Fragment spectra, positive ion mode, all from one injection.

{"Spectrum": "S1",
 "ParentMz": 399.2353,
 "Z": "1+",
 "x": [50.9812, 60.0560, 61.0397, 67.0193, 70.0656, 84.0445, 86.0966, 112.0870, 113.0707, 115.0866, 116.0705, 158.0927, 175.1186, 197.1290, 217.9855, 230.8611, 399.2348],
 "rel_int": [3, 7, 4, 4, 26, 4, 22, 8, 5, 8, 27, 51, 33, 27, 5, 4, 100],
 "assignment": ["", "", "", "", "C4H8N+", "C4H6NO+", "C5H12N+", "C5H10N3+", "C5H9N2O+", "C5H11N2O+", "C5H10NO2+", "C6H12N3O2+", "C6H15N4O2+", "C10H17N2O2+", "", "", "C17H31N6O5+ precursor"]}
Result: Likely formula C17H30N6O5 ([M+H]+, ion C17H31N6O5+). Elutes at 48 s.
Candidates for C17H30N6O5 [M+H]+, with the chance of each: CC(C)CC(NC(=O)C1CCC(=O)N1)C(=O)NC(CCCN=C(N)N)C(=O)O, p=45%; Pyroglutamylisoleucylarginine, CCC(C)C(NC(=O)C1CCC(=O)N1)C(=O)NC(CCCN=C(N)N)C(=O)O, p=12%; other, p=43%

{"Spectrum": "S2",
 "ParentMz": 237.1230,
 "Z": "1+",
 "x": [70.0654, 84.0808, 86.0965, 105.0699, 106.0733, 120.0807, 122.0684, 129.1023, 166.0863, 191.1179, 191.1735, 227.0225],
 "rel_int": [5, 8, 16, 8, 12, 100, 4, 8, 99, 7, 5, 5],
 "assignment": ["C4H8N+", "C5H10N+", "C5H12N+", "C8H9+", "", "C8H10N+", "", "C6H13N2O+", "C9H12NO2+", "C11H15N2O+", "", ""]}
Result: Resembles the [M+H]+ spectrum of Glycyl-L-phenylalanine (NCC(=O)NC(Cc1ccccc1)C(=O)O, m/z 223.1077); the precursor differs by +CH2. 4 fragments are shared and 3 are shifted. Likely C12H16N2O3, observed as [M+H]+. The formula is firmer than the structure. Elutes at 56 s.

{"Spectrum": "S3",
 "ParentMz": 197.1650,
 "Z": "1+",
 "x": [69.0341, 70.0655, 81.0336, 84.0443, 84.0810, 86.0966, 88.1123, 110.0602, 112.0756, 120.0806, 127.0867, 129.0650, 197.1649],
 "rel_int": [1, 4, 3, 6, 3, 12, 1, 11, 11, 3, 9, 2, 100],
 "assignment": ["C4H5O+", "C4H8N+", "C5H5O+", "C4H6NO+", "C5H10N+", "C5H12N+", "C5H14N+", "C6H8NO+", "C6H10NO+", "C8H10N+", "C6H11N2O+", "", "C11H21N2O+ precursor"]}
Result: Ion formula C11H21N2O+; adduct and structure open. Elutes at 67 s.

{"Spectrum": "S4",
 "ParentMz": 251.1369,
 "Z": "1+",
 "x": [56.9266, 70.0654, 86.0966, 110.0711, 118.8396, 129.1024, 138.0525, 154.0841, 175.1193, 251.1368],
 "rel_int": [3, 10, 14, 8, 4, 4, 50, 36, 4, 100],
 "assignment": ["", "C4H8N+", "C5H12N+", "", "", "C6H13N2O+", "C5H9NNaO2+", "C6H13NNaO2+", "", "C11H20N2NaO3+ precursor"]}
Result: Likely formula C11H20N2O3 ([M+Na]+, ion C11H20N2NaO3+). Class: Carboxylic acids and derivatives. Elutes at 68 s.
Candidates for C11H20N2O3 [M+Na]+, with the chance of each: Leucylproline, CC(C)CC(N)C(=O)N1CCCC1C(=O)O, p=14%; H-Ile-Pro-OH, CCC(C)C(N)C(=O)N1CCCC1C(=O)O, p=8%; Pro-ile, CCC(C)C(NC(=O)C1CCCN1)C(=O)O, p=6%; other, p=72%

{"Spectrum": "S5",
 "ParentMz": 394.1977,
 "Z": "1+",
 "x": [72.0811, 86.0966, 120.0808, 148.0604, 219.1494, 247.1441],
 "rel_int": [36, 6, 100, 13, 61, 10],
 "assignment": ["C4H10N+", "C5H12N+", "C8H10N+", "C5H10NO4+", "C13H19N2O+", "C14H19N2O2+"]}
Result: Likely formula C19H27N3O6 ([M+H]+, ion C19H28N3O6+). Elutes at 80 s.
Candidates for C19H27N3O6 [M+H]+, with the chance of each: Phe-Val-Glu, CC(C)C(NC(=O)C(N)Cc1ccccc1)C(=O)NC(CCC(=O)O)C(=O)O, p=23%; Val-Phe-Glu, CC(C)C(N)C(=O)NC(Cc1ccccc1)C(=O)NC(CCC(=O)O)C(=O)O, p=5%; other, p=72%

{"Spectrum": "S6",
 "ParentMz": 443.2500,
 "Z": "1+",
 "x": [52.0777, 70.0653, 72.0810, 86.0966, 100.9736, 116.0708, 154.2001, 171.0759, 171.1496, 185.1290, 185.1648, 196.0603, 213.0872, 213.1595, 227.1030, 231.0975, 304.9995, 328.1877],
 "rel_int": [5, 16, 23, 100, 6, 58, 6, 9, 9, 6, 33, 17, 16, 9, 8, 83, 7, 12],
 "assignment": ["", "C4H8N+", "C4H10N+", "C5H12N+", "", "C5H10NO2+", "", "C7H11N2O3+", "C9H19N2O+", "C9H17N2O2+", "C10H21N2O+", "C9H10NO4+", "C9H13N2O4+", "C11H21N2O2+", "C10H15N2O4+", "C9H15N2O5+", "", "C15H26N3O5+"]}
Result: Likely formula C20H34N4O7 ([M+H]+, ion C20H35N4O7+). Elutes at 93 s.

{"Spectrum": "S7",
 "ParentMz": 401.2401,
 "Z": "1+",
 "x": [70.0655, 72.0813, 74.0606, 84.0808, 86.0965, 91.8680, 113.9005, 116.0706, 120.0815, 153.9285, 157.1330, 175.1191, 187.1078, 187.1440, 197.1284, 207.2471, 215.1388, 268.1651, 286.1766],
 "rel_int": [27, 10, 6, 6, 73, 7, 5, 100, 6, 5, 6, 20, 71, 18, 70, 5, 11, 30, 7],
 "assignment": ["C4H8N+", "C4H10N+", "C3H8NO+", "C5H10N+", "C5H12N+", "", "", "C5H10NO2+", "C8H10N+", "", "C8H17N2O+", "C6H15N4O2+", "C8H15N2O3+", "C9H19N2O2+", "C10H17N2O2+", "", "C10H19N2O3+", "C13H22N3O3+", "C13H24N3O4+"]}
Result: Likely formula C18H32N4O6 ([M+H]+, ion C18H33N4O6+). Elutes at 125 s.
Candidates for C18H32N4O6 [M+H]+, with the chance of each: CC(C)CC(N)C(=O)NC(C(=O)NC(C)C(=O)N1CCCC1C(=O)O)C(C)O (in silico), p=13%; CCC(C)C(N)C(=O)NC(C(=O)NC(C)C(=O)N1CCCC1C(=O)O)C(C)O (in silico), p=6%; other, p=81%

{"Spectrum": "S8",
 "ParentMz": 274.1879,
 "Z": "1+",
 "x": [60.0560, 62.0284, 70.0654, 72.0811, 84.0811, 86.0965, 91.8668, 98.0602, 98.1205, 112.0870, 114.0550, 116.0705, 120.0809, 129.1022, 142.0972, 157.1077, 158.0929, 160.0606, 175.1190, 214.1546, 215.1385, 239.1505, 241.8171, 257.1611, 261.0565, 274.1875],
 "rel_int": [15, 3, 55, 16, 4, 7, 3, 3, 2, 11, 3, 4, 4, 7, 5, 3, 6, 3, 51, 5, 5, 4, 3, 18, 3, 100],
 "assignment": ["", "", "C4H8N+", "C4H10N+", "C5H10N+", "C5H12N+", "", "C5H8NO+", "", "C5H10N3+", "C5H8NO2+", "C5H10NO2+", "C8H10N+", "C6H13N2O+", "C6H12N3O+", "C6H13N4O+", "C6H12N3O2+", "", "C6H15N4O2+", "C10H20N3O2+", "C10H19N2O3+", "C11H19N4O2+", "", "C11H21N4O3+", "", "C11H24N5O3+ precursor"]}
Result: Ion formula C11H24N5O3+; adduct and structure open. Elutes at 125 s.

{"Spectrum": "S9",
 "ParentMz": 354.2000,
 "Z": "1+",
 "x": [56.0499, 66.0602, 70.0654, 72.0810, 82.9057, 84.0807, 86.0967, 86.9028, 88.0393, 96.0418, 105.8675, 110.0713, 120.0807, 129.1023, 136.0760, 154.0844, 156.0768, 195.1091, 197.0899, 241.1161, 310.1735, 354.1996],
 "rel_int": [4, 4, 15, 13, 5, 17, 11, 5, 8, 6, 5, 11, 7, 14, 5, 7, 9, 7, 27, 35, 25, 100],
 "assignment": ["C3H6N+", "", "C4H8N+", "C4H10N+", "", "C5H10N+", "C5H12N+", "", "C3H6NO2+", "C3H7NNaO+", "", "C5H8N3+", "C8H10N+", "C6H13N2O+", "C8H10NO+", "C6H13NNaO2+", "C6H10N3O2+", "", "C7H14N2NaO3+", "C9H18N2NaO4+", "C13H25N3NaO4+", "C15H29N3NaO5+ precursor"]}
Result: Likely formula C15H29N3O5 ([M+Na]+, ion C15H29N3NaO5+). Elutes at 129 s.
Candidates for C15H29N3O5 [M+Na]+, with the chance of each: Thr-Val-Leu, CC(C)CC(NC(=O)C(NC(=O)C(N)C(C)O)C(C)C)C(=O)O, p=7%; Thr-Val-Ile, CCC(C)C(NC(=O)C(NC(=O)C(N)C(C)O)C(C)C)C(=O)O, p=4%; other, p=89%

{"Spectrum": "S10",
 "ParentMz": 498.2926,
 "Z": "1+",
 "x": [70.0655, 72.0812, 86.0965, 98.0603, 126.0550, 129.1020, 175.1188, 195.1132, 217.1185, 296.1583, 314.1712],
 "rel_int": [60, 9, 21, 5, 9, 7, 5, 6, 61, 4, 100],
 "assignment": ["C4H8N+", "C4H10N+", "C5H12N+", "C5H8NO+", "C6H8NO2+", "C6H13N2O+", "C6H15N4O2+", "C10H15N2O2+", "C9H17N2O4+", "", "C14H24N3O5+"]}
Result: Ion formula C23H40N5O7+; adduct and structure open. Another ion of the same compound would help confirm this. Elutes at 131 s.

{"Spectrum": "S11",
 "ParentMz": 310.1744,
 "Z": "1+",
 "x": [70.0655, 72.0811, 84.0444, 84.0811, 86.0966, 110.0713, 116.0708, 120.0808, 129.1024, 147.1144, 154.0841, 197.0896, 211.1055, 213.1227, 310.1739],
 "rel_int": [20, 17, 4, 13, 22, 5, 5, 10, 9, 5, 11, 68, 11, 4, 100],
 "assignment": ["C4H8N+", "C4H10N+", "C4H6NO+", "C5H10N+", "C5H12N+", "C5H8N3+", "C5H10NO2+", "C8H10N+", "C6H13N2O+", "", "C6H13NNaO2+", "C7H14N2NaO3+", "C8H16N2NaO3+", "C10H17N2O3+", "C13H25N3NaO4+ precursor"]}
Result: Likely formula C13H25N3O4 ([M+Na]+, ion C13H25N3NaO4+). Elutes at 132 s.

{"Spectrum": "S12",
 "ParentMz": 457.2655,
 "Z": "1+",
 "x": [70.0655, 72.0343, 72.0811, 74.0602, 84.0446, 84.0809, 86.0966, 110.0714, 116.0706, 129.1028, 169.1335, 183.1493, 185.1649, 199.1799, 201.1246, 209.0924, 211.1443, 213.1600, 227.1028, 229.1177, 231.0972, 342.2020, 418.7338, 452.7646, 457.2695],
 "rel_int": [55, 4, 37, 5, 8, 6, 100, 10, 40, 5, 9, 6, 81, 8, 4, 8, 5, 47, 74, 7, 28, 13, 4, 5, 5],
 "assignment": ["C4H8N+", "", "C4H10N+", "C3H8NO+", "C4H6NO+", "C5H10N+", "C5H12N+", "C5H8N3+", "C5H10NO2+", "C6H13N2O+", "C9H17N2O+", "C10H19N2O+", "C10H21N2O+", "C11H23N2O+", "", "C10H13N2O3+", "C11H19N2O2+", "C11H21N2O2+", "C10H15N2O4+", "C10H17N2O4+", "C9H15N2O5+", "C16H28N3O5+", "", "", "C21H37N4O7+ precursor"]}
Result: Likely formula C21H36N4O7 ([M+H]+, ion C21H37N4O7+). Elutes at 135 s.
Candidates for C21H36N4O7 [M+H]+, with the chance of each: CC(C)CC(NC(=O)C(N)C(C)C)C(=O)NC(CCC(=O)O)C(=O)N1CCCC1C(=O)O (in silico), p=8%; CCC(C)C(NC(=O)C(N)C(C)C)C(=O)NC(CCC(=O)O)C(=O)N1CCCC1C(=O)O (in silico), p=5%; other, p=87%

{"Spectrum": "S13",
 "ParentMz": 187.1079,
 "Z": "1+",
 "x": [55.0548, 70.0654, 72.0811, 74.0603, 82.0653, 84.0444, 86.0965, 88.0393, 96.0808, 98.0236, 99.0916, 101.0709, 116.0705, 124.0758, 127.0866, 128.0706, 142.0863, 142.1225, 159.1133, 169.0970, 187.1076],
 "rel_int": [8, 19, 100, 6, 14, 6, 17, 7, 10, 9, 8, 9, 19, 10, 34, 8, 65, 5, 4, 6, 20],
 "assignment": ["C4H7+", "C4H8N+", "C4H10N+", "C3H8NO+", "C5H8N+", "C4H6NO+", "C5H12N+", "C3H6NO2+", "C6H10N+", "C4H4NO2+", "C5H11N2+", "C4H9N2O+", "C5H10NO2+", "C7H10NO+", "C6H11N2O+", "C6H10NO2+", "C7H12NO2+", "", "C7H15N2O2+", "C8H13N2O2+", "C8H15N2O3+ precursor"]}
Result: Ion formula C8H15N2O3+; adduct and structure open. Elutes at 136 s.

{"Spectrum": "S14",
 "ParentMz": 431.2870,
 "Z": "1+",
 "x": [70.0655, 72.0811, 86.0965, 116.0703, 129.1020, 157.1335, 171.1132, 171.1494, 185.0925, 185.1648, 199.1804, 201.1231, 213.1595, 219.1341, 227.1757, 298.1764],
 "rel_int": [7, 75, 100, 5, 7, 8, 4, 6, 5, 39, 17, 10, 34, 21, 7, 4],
 "assignment": ["C4H8N+", "C4H10N+", "C5H12N+", "C5H10NO2+", "C6H13N2O+", "C8H17N2O+", "C8H15N2O2+", "C9H19N2O+", "C8H13N2O3+", "C10H21N2O+", "C11H23N2O+", "C9H17N2O3+", "C11H21N2O2+", "C9H19N2O4+", "C12H23N2O2+", "C14H24N3O4+"]}
Result: Likely formula C20H38N4O6 ([M+H]+, ion C20H39N4O6+). Class: Polypeptides. Elutes at 137 s.

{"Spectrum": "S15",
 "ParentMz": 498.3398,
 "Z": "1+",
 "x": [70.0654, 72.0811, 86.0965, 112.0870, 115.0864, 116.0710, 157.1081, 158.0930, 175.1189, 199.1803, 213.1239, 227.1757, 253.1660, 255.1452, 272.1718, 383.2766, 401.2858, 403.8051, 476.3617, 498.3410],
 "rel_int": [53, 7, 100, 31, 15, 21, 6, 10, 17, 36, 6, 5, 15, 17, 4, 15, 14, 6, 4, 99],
 "assignment": ["C4H8N+", "C4H10N+", "C5H12N+", "C5H10N3+", "C5H11N2O+", "C5H10NO2+", "C6H13N4O+", "C6H12N3O2+", "C6H15N4O2+", "C11H23N2O+", "C10H17N2O3+", "C12H23N2O2+", "C12H21N4O2+", "C11H19N4O3+", "C11H22N5O3+", "C18H35N6O3+", "C18H37N6O4+", "", "", "C23H44N7O5+ precursor"]}
Result: Likely formula C23H43N7O5 ([M+H]+, ion C23H44N7O5+). Elutes at 140 s.

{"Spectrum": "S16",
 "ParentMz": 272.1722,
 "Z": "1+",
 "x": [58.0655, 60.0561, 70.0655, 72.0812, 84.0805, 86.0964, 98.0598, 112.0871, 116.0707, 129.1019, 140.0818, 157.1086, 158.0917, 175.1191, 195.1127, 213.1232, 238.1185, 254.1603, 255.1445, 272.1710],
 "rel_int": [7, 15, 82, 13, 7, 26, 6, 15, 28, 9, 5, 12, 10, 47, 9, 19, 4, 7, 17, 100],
 "assignment": ["C3H8N+", "", "C4H8N+", "C4H10N+", "C5H10N+", "C5H12N+", "C5H8NO+", "C5H10N3+", "C5H10NO2+", "C6H13N2O+", "C6H10N3O+", "C6H13N4O+", "C6H12N3O2+", "C6H15N4O2+", "C10H15N2O2+", "C10H17N2O3+", "", "C11H20N5O2+", "C11H19N4O3+", "C11H22N5O3+ precursor"]}
Result: Likely formula C11H21N5O3 ([M+H]+, ion C11H22N5O3+). Elutes at 140 s.

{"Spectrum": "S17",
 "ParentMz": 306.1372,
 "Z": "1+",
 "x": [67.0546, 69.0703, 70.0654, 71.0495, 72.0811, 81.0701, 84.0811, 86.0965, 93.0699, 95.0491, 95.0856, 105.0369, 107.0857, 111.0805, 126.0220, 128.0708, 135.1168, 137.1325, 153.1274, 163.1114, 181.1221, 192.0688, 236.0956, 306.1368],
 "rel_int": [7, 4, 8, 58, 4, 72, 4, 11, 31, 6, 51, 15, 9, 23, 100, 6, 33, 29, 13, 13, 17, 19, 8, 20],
 "assignment": ["C5H7+", "C5H9+", "C4H8N+", "C4H7O+", "C4H10N+", "C6H9+", "C5H10N+", "C5H12N+", "C7H9+", "C6H7O+", "C7H11+", "C4H9OS+", "C8H11+", "C7H11O+", "C2H8NO3S+", "C6H10NO2+", "C10H15+", "C10H17+", "C10H17O+", "C11H15O+", "C11H17O2+", "C7H14NO3S+", "C9H18NO4S+", "C13H24NO5S+ precursor"]}
Result: Likely formula C13H23NO5S ([M+H]+, ion C13H24NO5S+). Elutes at 145 s.

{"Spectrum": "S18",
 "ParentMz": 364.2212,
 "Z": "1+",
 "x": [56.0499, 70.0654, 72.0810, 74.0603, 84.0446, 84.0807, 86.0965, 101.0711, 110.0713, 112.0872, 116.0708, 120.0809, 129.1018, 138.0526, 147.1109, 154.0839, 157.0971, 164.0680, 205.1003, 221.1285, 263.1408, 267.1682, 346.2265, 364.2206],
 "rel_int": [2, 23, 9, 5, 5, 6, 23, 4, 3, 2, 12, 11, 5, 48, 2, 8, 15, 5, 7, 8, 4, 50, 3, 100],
 "assignment": ["C3H6N+", "C4H8N+", "C4H10N+", "C3H8NO+", "C4H6NO+", "C5H10N+", "C5H12N+", "C4H9N2O+", "C5H8N3+", "C5H10N3+", "C5H10NO2+", "C8H10N+", "C6H13N2O+", "C5H9NNaO2+", "", "C6H13NNaO2+", "C7H13N2O2+", "C7H11NNaO2+", "", "C12H17N2O2+", "", "C12H24N2NaO3+", "", "C17H31N3NaO4+ precursor"]}
Result: Likely formula C17H31N3O4 ([M+Na]+, ion C17H31N3NaO4+). Elutes at 145 s.
Candidates for C17H31N3O4 [M+Na]+, with the chance of each: Ile-Leu-Pro, CCC(C)C(N)C(=O)NC(CC(C)C)C(=O)N1CCCC1C(=O)O, p=6%; Ile-Ile-Pro, CCC(C)C(N)C(=O)NC(C(=O)N1CCCC1C(=O)O)C(C)CC, p=5%; other, p=89%

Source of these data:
Source given for the study: environmental samples
Instrument: Q Exactive
Study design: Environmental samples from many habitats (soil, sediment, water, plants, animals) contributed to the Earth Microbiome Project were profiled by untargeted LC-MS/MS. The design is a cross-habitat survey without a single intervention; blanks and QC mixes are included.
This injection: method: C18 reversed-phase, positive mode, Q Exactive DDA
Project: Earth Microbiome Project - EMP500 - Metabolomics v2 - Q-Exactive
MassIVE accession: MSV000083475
